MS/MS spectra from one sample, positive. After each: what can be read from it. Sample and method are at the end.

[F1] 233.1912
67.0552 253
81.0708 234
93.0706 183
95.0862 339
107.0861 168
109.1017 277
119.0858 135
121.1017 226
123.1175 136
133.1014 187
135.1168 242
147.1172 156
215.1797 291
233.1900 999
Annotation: C16H26O2, seen as [M+H-H2O]+. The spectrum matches Sclareolide, CC1(C)CCCC2(C)C1CCC1(C)OC(=O)CC12 (MSI level 2). (Organoheterocyclic compounds > Naphthofurans). Observed at 34.4 min.
Assigned peaks: 67.0552 C5H7+ | 81.0708 C6H9+ | 93.0706 C7H9+ | 95.0862 C7H11+ | 107.0861 C8H11+ | 109.1017 C8H13+ | 119.0858 C9H11+ | 121.1017 C9H13+ | 123.1175 C9H15+ | 133.1014 C10H13+ | 135.1168 C10H15+ loss of C6H10O | 147.1172 C11H15+ loss of C5H10O | 215.1797 C16H23+ loss of H2O | 233.1900 C16H25O+ precursor

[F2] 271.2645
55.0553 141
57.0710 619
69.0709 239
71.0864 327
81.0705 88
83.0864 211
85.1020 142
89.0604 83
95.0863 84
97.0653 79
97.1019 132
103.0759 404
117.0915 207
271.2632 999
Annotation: Best formula C17H34O2 as [M+H]+; not identified further. Observed at 34.4 min.
Assigned peaks: 55.0553 C4H7+ | 57.0710 C4H9+ | 69.0709 C5H9+ | 71.0864 C5H11+ | 81.0705 C6H9+ | 83.0864 C6H11+ | 85.1020 C6H13+ | 95.0863 C7H11+ | 97.0653 C6H9O+ | 97.1019 C7H13+ | 103.0759 C5H11O2+ | 117.0915 C6H13O2+ | 271.2632 C17H35O2+ precursor

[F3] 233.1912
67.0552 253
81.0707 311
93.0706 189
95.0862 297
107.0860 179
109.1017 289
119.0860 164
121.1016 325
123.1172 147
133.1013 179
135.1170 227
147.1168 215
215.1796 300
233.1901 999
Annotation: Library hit: Sclareolide; C16H26O2; [M+H-H2O]+; C12(C)CCC3C(C)(C)CCCC3(C)C1CC(=O)O2. A positional isomer or stereoisomer could give the same spectrum. Belongs to Organoheterocyclic compounds / Naphthofurans. Observed at 34.4 min.
Assigned peaks: 67.0552 C5H7+ | 81.0707 C6H9+ | 93.0706 C7H9+ | 95.0862 C7H11+ | 107.0860 C8H11+ | 109.1017 C8H13+ | 119.0860 C9H11+ | 121.1016 C9H13+ | 123.1172 C9H15+ | 133.1013 C10H13+ | 135.1170 C10H15+ loss of C6H10O | 147.1168 C11H15+ loss of C5H10O | 215.1796 C16H23+ loss of H2O | 233.1901 C16H25O+ precursor

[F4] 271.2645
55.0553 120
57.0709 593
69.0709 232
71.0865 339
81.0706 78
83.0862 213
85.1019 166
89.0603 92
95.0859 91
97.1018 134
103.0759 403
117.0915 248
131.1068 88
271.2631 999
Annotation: Ion C17H35O2+; neutral C17H34O2, RDBE 1; structure open. Observed at 34.4 min.
Assigned peaks: 55.0553 C4H7+ | 57.0709 C4H9+ | 69.0709 C5H9+ | 71.0865 C5H11+ | 81.0706 C6H9+ | 83.0862 C6H11+ | 85.1019 C6H13+ | 95.0859 C7H11+ | 97.1018 C7H13+ | 103.0759 C5H11O2+ | 117.0915 C6H13O2+ | 131.1068 C7H15O2+ | 271.2631 C17H35O2+ precursor

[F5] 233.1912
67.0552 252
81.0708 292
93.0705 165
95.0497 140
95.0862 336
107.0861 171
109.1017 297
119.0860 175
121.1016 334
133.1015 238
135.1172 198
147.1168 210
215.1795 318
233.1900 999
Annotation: [M+H-H2O]+, C16H26O2, CC1(C)CCCC2(C)C1CCC1(C)OC(=O)CC12, Sclareolide [level 2] Regioisomers cannot be ruled out by MS2. Observed at 34.4 min.
Assigned peaks: 67.0552 C5H7+ | 81.0708 C6H9+ | 93.0705 C7H9+ | 95.0862 C7H11+ | 107.0861 C8H11+ | 109.1017 C8H13+ | 119.0860 C9H11+ | 121.1016 C9H13+ | 133.1015 C10H13+ | 135.1172 C10H15+ loss of C6H10O | 147.1168 C11H15+ loss of C5H10O | 215.1795 C16H23+ loss of H2O | 233.1900 C16H25O+ precursor

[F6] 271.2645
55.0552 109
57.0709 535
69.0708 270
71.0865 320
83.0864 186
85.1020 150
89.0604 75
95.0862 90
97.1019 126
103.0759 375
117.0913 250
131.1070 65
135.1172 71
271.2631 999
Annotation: Best formula C17H34O2 as [M+H]+; not identified further. Observed at 34.4 min.
Assigned peaks: 55.0552 C4H7+ | 57.0709 C4H9+ | 69.0708 C5H9+ | 71.0865 C5H11+ | 83.0864 C6H11+ | 85.1020 C6H13+ | 95.0862 C7H11+ | 97.1019 C7H13+ | 103.0759 C5H11O2+ | 117.0913 C6H13O2+ | 131.1070 C7H15O2+ | 135.1172 C10H15+ | 271.2631 C17H35O2+ precursor

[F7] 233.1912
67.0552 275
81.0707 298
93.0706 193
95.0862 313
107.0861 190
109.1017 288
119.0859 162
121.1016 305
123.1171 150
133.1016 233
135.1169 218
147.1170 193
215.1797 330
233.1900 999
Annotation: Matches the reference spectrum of Sclareolide. Formula C16H26O2, ion [M+H-H2O]+, structure CC1(C)CCCC2(C)C1CCC1(C)OC(=O)CC12. Stereochemistry is not determined. (Naphthofurans). Observed at 34.4 min.
Assigned peaks: 67.0552 C5H7+ | 81.0707 C6H9+ | 93.0706 C7H9+ | 95.0862 C7H11+ | 107.0861 C8H11+ | 109.1017 C8H13+ | 119.0859 C9H11+ | 121.1016 C9H13+ | 123.1171 C9H15+ | 133.1016 C10H13+ | 135.1169 C10H15+ loss of C6H10O | 147.1170 C11H15+ loss of C5H10O | 215.1797 C16H23+ loss of H2O | 233.1900 C16H25O+ precursor

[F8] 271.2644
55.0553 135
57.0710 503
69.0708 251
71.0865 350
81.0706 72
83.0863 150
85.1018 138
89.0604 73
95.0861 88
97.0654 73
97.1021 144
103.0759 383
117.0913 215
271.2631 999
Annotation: Formula C17H34O2 ([M+H]+), rings plus double bonds: 1. No structure assigned. Observed at 34.5 min.
Assigned peaks: 55.0553 C4H7+ | 57.0710 C4H9+ | 69.0708 C5H9+ | 71.0865 C5H11+ | 81.0706 C6H9+ | 83.0863 C6H11+ | 85.1018 C6H13+ | 95.0861 C7H11+ | 97.0654 C6H9O+ | 97.1021 C7H13+ | 103.0759 C5H11O2+ | 117.0913 C6H13O2+ | 271.2631 C17H35O2+ precursor

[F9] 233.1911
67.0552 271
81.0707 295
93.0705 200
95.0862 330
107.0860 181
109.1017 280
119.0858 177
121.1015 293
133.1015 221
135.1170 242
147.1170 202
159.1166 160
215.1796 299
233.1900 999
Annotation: Neutral formula C16H26O2 ([M+H-H2O]+); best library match Sclareolide, SMILES C1CC(C)(C)C2CCC3(C)OC(=O)CC3C2(C)C1. Observed at 34.5 min.
Assigned peaks: 67.0552 C5H7+ | 81.0707 C6H9+ | 93.0705 C7H9+ | 95.0862 C7H11+ | 107.0860 C8H11+ | 109.1017 C8H13+ | 119.0858 C9H11+ | 121.1015 C9H13+ | 133.1015 C10H13+ | 135.1170 C10H15+ loss of C6H10O | 147.1170 C11H15+ loss of C5H10O | 159.1166 C12H15+ loss of C4H10O | 215.1796 C16H23+ loss of H2O | 233.1900 C16H25O+ precursor

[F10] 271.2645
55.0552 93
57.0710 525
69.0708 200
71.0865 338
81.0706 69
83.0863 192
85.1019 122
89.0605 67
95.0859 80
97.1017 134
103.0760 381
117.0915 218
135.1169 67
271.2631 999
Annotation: C17H35O2+ fits the precursor and fragments; [M+H]+ of C17H34O2. Structure not assigned. Observed at 34.5 min.
Assigned peaks: 55.0552 C4H7+ | 57.0710 C4H9+ | 69.0708 C5H9+ | 71.0865 C5H11+ | 81.0706 C6H9+ | 83.0863 C6H11+ | 85.1019 C6H13+ | 95.0859 C7H11+ | 97.1017 C7H13+ | 103.0760 C5H11O2+ | 117.0915 C6H13O2+ | 135.1169 C10H15+ | 271.2631 C17H35O2+ precursor

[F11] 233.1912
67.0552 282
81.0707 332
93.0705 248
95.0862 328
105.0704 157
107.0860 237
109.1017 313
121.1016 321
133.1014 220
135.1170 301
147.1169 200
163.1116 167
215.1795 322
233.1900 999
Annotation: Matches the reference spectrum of Sclareolide. Formula C16H26O2, ion [M+H-H2O]+, structure CC1(C)CCCC2(C)C1CCC1(C)OC(=O)CC12. Observed at 34.5 min.
Assigned peaks: 67.0552 C5H7+ | 81.0707 C6H9+ | 93.0705 C7H9+ | 95.0862 C7H11+ | 105.0704 C8H9+ | 107.0860 C8H11+ | 109.1017 C8H13+ | 121.1016 C9H13+ | 133.1014 C10H13+ | 135.1170 C10H15+ loss of C6H10O | 147.1169 C11H15+ loss of C5H10O | 163.1116 C11H15O+ loss of C5H10 | 215.1795 C16H23+ loss of H2O | 233.1900 C16H25O+ precursor

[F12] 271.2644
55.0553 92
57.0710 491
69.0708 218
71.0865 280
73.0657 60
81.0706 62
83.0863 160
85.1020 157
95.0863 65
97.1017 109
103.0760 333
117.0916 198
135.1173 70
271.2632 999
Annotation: Ion C17H35O2+; neutral C17H34O2, RDBE 1; structure open. Observed at 34.5 min.
Assigned peaks: 55.0553 C4H7+ | 57.0710 C4H9+ | 69.0708 C5H9+ | 71.0865 C5H11+ | 73.0657 C4H9O+ | 81.0706 C6H9+ | 83.0863 C6H11+ | 85.1020 C6H13+ | 95.0863 C7H11+ | 97.1017 C7H13+ | 103.0760 C5H11O2+ | 117.0916 C6H13O2+ | 135.1173 C10H15+ | 271.2632 C17H35O2+ precursor

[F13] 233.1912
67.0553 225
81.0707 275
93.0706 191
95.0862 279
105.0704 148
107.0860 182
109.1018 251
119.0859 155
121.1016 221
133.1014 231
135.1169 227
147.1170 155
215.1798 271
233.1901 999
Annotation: Neutral formula C16H26O2 ([M+H-H2O]+); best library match Sclareolide, SMILES CC1(C)CCCC2(C)C1CCC1(C)OC(=O)CC12. Isomers are not excluded. (Naphthofurans). Observed at 34.5 min.
Assigned peaks: 67.0553 C5H7+ | 81.0707 C6H9+ | 93.0706 C7H9+ | 95.0862 C7H11+ | 105.0704 C8H9+ | 107.0860 C8H11+ | 109.1018 C8H13+ | 119.0859 C9H11+ | 121.1016 C9H13+ | 133.1014 C10H13+ | 135.1169 C10H15+ loss of C6H10O | 147.1170 C11H15+ loss of C5H10O | 215.1798 C16H23+ loss of H2O | 233.1901 C16H25O+ precursor

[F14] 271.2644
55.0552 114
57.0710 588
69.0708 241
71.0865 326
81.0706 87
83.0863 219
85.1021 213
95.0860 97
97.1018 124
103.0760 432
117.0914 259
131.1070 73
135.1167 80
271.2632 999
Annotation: Best formula C17H34O2 as [M+H]+; not identified further. Observed at 34.5 min.
Assigned peaks: 55.0552 C4H7+ | 57.0710 C4H9+ | 69.0708 C5H9+ | 71.0865 C5H11+ | 81.0706 C6H9+ | 83.0863 C6H11+ | 85.1021 C6H13+ | 95.0860 C7H11+ | 97.1018 C7H13+ | 103.0760 C5H11O2+ | 117.0914 C6H13O2+ | 131.1070 C7H15O2+ | 135.1167 C10H15+ | 271.2632 C17H35O2+ precursor

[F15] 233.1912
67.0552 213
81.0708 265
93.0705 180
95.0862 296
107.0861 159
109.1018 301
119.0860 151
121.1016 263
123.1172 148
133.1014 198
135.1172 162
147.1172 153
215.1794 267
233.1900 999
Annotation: Sclareolide, C16H26O2, [M+H-H2O]+, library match (level 2). SMILES C12CC(=O)OC1(C)CCC1C(C)(C)CCCC12C. Class: Organoheterocyclic compounds > Naphthofurans. Observed at 34.5 min.
Assigned peaks: 67.0552 C5H7+ | 81.0708 C6H9+ | 93.0705 C7H9+ | 95.0862 C7H11+ | 107.0861 C8H11+ | 109.1018 C8H13+ | 119.0860 C9H11+ | 121.1016 C9H13+ | 123.1172 C9H15+ | 133.1014 C10H13+ | 135.1172 C10H15+ loss of C6H10O | 147.1172 C11H15+ loss of C5H10O | 215.1794 C16H23+ loss of H2O | 233.1900 C16H25O+ precursor

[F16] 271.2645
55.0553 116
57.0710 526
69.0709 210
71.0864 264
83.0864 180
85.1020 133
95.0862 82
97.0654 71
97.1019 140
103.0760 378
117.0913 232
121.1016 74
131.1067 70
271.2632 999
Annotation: Level 4: C17H34O2 | [M+H]+. Observed at 34.6 min.
Assigned peaks: 55.0553 C4H7+ | 57.0710 C4H9+ | 69.0709 C5H9+ | 71.0864 C5H11+ | 83.0864 C6H11+ | 85.1020 C6H13+ | 95.0862 C7H11+ | 97.0654 C6H9O+ | 97.1019 C7H13+ | 103.0760 C5H11O2+ | 117.0913 C6H13O2+ | 121.1016 C9H13+ | 131.1067 C7H15O2+ | 271.2632 C17H35O2+ precursor

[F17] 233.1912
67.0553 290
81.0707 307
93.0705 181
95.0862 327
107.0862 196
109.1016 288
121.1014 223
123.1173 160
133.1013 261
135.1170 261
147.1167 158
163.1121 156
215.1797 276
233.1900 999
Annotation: Level 2: Sclareolide | C16H26O2 | [M+H-H2O]+ | C12CC(=O)OC1(C)CCC1C(C)(C)CCCC12C. Observed at 34.6 min.
Assigned peaks: 67.0553 C5H7+ | 81.0707 C6H9+ | 93.0705 C7H9+ | 95.0862 C7H11+ | 107.0862 C8H11+ | 109.1016 C8H13+ | 121.1014 C9H13+ | 123.1173 C9H15+ | 133.1013 C10H13+ | 135.1170 C10H15+ loss of C6H10O | 147.1167 C11H15+ loss of C5H10O | 163.1121 C11H15O+ loss of C5H10 | 215.1797 C16H23+ loss of H2O | 233.1900 C16H25O+ precursor

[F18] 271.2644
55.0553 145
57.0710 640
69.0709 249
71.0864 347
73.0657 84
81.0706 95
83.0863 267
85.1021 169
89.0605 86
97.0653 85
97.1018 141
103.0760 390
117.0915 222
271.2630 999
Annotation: Best formula C17H34O2 as [M+H]+; not identified further. Observed at 34.6 min.
Assigned peaks: 55.0553 C4H7+ | 57.0710 C4H9+ | 69.0709 C5H9+ | 71.0864 C5H11+ | 73.0657 C4H9O+ | 81.0706 C6H9+ | 83.0863 C6H11+ | 85.1021 C6H13+ | 97.0653 C6H9O+ | 97.1018 C7H13+ | 103.0760 C5H11O2+ | 117.0915 C6H13O2+ | 271.2630 C17H35O2+ precursor

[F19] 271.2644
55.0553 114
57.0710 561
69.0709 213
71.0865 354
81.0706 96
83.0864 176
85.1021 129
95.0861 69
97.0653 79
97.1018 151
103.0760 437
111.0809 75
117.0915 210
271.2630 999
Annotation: C17H35O2+ fits the precursor and fragments; [M+H]+ of C17H34O2. Structure not assigned. Observed at 34.6 min.
Assigned peaks: 55.0553 C4H7+ | 57.0710 C4H9+ | 69.0709 C5H9+ | 71.0865 C5H11+ | 81.0706 C6H9+ | 83.0864 C6H11+ | 85.1021 C6H13+ | 95.0861 C7H11+ | 97.0653 C6H9O+ | 97.1018 C7H13+ | 103.0760 C5H11O2+ | 111.0809 C7H11O+ | 117.0915 C6H13O2+ | 271.2630 C17H35O2+ precursor

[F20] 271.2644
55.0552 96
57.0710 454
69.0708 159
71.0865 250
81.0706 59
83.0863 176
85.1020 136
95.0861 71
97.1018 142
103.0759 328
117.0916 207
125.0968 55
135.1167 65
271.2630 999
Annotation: Best formula C17H34O2 as [M+H]+; not identified further. Observed at 34.6 min.
Assigned peaks: 55.0552 C4H7+ | 57.0710 C4H9+ | 69.0708 C5H9+ | 71.0865 C5H11+ | 81.0706 C6H9+ | 83.0863 C6H11+ | 85.1020 C6H13+ | 95.0861 C7H11+ | 97.1018 C7H13+ | 103.0759 C5H11O2+ | 117.0916 C6H13O2+ | 125.0968 C8H13O+ | 135.1167 C10H15+ | 271.2630 C17H35O2+ precursor

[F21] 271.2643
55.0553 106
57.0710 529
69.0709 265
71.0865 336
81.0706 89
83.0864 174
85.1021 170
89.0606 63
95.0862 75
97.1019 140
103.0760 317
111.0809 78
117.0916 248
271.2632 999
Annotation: Formula C17H34O2 ([M+H]+), rings plus double bonds: 1. No structure assigned. Observed at 34.7 min.
Assigned peaks: 55.0553 C4H7+ | 57.0710 C4H9+ | 69.0709 C5H9+ | 71.0865 C5H11+ | 81.0706 C6H9+ | 83.0864 C6H11+ | 85.1021 C6H13+ | 95.0862 C7H11+ | 97.1019 C7H13+ | 103.0760 C5H11O2+ | 111.0809 C7H11O+ | 117.0916 C6H13O2+ | 271.2632 C17H35O2+ precursor

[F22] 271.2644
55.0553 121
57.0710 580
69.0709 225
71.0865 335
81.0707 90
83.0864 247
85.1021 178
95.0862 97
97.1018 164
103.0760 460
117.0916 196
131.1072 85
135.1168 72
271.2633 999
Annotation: Formula only (level 4): C17H34O2, [M+H]+. Observed at 34.7 min.
Assigned peaks: 55.0553 C4H7+ | 57.0710 C4H9+ | 69.0709 C5H9+ | 71.0865 C5H11+ | 81.0707 C6H9+ | 83.0864 C6H11+ | 85.1021 C6H13+ | 95.0862 C7H11+ | 97.1018 C7H13+ | 103.0760 C5H11O2+ | 117.0916 C6H13O2+ | 131.1072 C7H15O2+ | 135.1168 C10H15+ | 271.2633 C17H35O2+ precursor

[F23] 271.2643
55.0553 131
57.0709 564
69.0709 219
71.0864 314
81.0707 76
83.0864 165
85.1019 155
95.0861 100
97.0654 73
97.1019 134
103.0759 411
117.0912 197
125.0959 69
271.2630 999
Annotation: Best formula C17H34O2 as [M+H]+; not identified further. Observed at 34.7 min.
Assigned peaks: 55.0553 C4H7+ | 57.0709 C4H9+ | 69.0709 C5H9+ | 71.0864 C5H11+ | 81.0707 C6H9+ | 83.0864 C6H11+ | 85.1019 C6H13+ | 95.0861 C7H11+ | 97.0654 C6H9O+ | 97.1019 C7H13+ | 103.0759 C5H11O2+ | 117.0912 C6H13O2+ | 125.0959 C8H13O+ | 271.2630 C17H35O2+ precursor

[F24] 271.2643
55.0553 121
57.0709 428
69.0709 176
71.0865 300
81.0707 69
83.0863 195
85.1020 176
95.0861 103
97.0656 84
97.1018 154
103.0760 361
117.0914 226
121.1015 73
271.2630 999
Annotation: C17H35O2+ fits the precursor and fragments; [M+H]+ of C17H34O2. Structure not assigned. Observed at 34.7 min.
Assigned peaks: 55.0553 C4H7+ | 57.0709 C4H9+ | 69.0709 C5H9+ | 71.0865 C5H11+ | 81.0707 C6H9+ | 83.0863 C6H11+ | 85.1020 C6H13+ | 95.0861 C7H11+ | 97.0656 C6H9O+ | 97.1018 C7H13+ | 103.0760 C5H11O2+ | 117.0914 C6H13O2+ | 121.1015 C9H13+ | 271.2630 C17H35O2+ precursor

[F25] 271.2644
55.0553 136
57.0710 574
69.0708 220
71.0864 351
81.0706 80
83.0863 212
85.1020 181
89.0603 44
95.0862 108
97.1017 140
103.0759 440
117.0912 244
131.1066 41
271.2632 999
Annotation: Formula only (level 4): C17H34O2, [M+H]+. Observed at 34.8 min.
Assigned peaks: 55.0553 C4H7+ | 57.0710 C4H9+ | 69.0708 C5H9+ | 71.0864 C5H11+ | 81.0706 C6H9+ | 83.0863 C6H11+ | 85.1020 C6H13+ | 95.0862 C7H11+ | 97.1017 C7H13+ | 103.0759 C5H11O2+ | 117.0912 C6H13O2+ | 131.1066 C7H15O2+ | 271.2632 C17H35O2+ precursor

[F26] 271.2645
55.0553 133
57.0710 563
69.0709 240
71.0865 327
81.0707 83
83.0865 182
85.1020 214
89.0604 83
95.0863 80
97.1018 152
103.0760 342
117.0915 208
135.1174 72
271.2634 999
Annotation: Best formula C17H34O2 as [M+H]+; not identified further. Observed at 34.8 min.
Assigned peaks: 55.0553 C4H7+ | 57.0710 C4H9+ | 69.0709 C5H9+ | 71.0865 C5H11+ | 81.0707 C6H9+ | 83.0865 C6H11+ | 85.1020 C6H13+ | 95.0863 C7H11+ | 97.1018 C7H13+ | 103.0760 C5H11O2+ | 117.0915 C6H13O2+ | 135.1174 C10H15+ | 271.2634 C17H35O2+ precursor

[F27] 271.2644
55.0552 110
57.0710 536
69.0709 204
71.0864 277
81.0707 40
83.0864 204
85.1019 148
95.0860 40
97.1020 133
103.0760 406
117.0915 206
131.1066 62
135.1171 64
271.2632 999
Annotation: Ion C17H35O2+; neutral C17H34O2, RDBE 1; structure open. Observed at 34.8 min.
Assigned peaks: 55.0552 C4H7+ | 57.0710 C4H9+ | 69.0709 C5H9+ | 71.0864 C5H11+ | 81.0707 C6H9+ | 83.0864 C6H11+ | 85.1019 C6H13+ | 95.0860 C7H11+ | 97.1020 C7H13+ | 103.0760 C5H11O2+ | 117.0915 C6H13O2+ | 131.1066 C7H15O2+ | 135.1171 C10H15+ | 271.2632 C17H35O2+ precursor

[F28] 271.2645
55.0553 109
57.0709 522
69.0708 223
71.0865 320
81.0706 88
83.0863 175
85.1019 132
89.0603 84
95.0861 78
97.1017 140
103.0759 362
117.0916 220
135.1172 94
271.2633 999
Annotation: C17H35O2+ fits the precursor and fragments; [M+H]+ of C17H34O2. Structure not assigned. Observed at 34.8 min.
Assigned peaks: 55.0553 C4H7+ | 57.0709 C4H9+ | 69.0708 C5H9+ | 71.0865 C5H11+ | 81.0706 C6H9+ | 83.0863 C6H11+ | 85.1019 C6H13+ | 95.0861 C7H11+ | 97.1017 C7H13+ | 103.0759 C5H11O2+ | 117.0916 C6H13O2+ | 135.1172 C10H15+ | 271.2633 C17H35O2+ precursor

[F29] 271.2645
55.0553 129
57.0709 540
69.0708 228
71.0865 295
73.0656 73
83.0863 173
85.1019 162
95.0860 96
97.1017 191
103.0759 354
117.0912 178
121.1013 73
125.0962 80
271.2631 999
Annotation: Formula only (level 4): C17H34O2, [M+H]+. Observed at 34.9 min.
Assigned peaks: 55.0553 C4H7+ | 57.0709 C4H9+ | 69.0708 C5H9+ | 71.0865 C5H11+ | 73.0656 C4H9O+ | 83.0863 C6H11+ | 85.1019 C6H13+ | 95.0860 C7H11+ | 97.1017 C7H13+ | 103.0759 C5H11O2+ | 117.0912 C6H13O2+ | 121.1013 C9H13+ | 125.0962 C8H13O+ | 271.2631 C17H35O2+ precursor

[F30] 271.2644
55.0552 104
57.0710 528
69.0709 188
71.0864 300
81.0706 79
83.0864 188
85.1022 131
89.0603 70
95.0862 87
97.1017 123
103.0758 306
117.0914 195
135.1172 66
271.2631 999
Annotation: Formula only (level 4): C17H34O2, [M+H]+. Observed at 34.9 min.
Assigned peaks: 55.0552 C4H7+ | 57.0710 C4H9+ | 69.0709 C5H9+ | 71.0864 C5H11+ | 81.0706 C6H9+ | 83.0864 C6H11+ | 85.1022 C6H13+ | 95.0862 C7H11+ | 97.1017 C7H13+ | 103.0758 C5H11O2+ | 117.0914 C6H13O2+ | 135.1172 C10H15+ | 271.2631 C17H35O2+ precursor

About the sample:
Source: Streptomyces coelicolor
Instrument: Diones UltiMate 3000
Preparation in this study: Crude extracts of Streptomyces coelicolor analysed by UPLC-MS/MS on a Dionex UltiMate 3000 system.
Study: Streptomyces data August 2019
Tags: Streptomyces
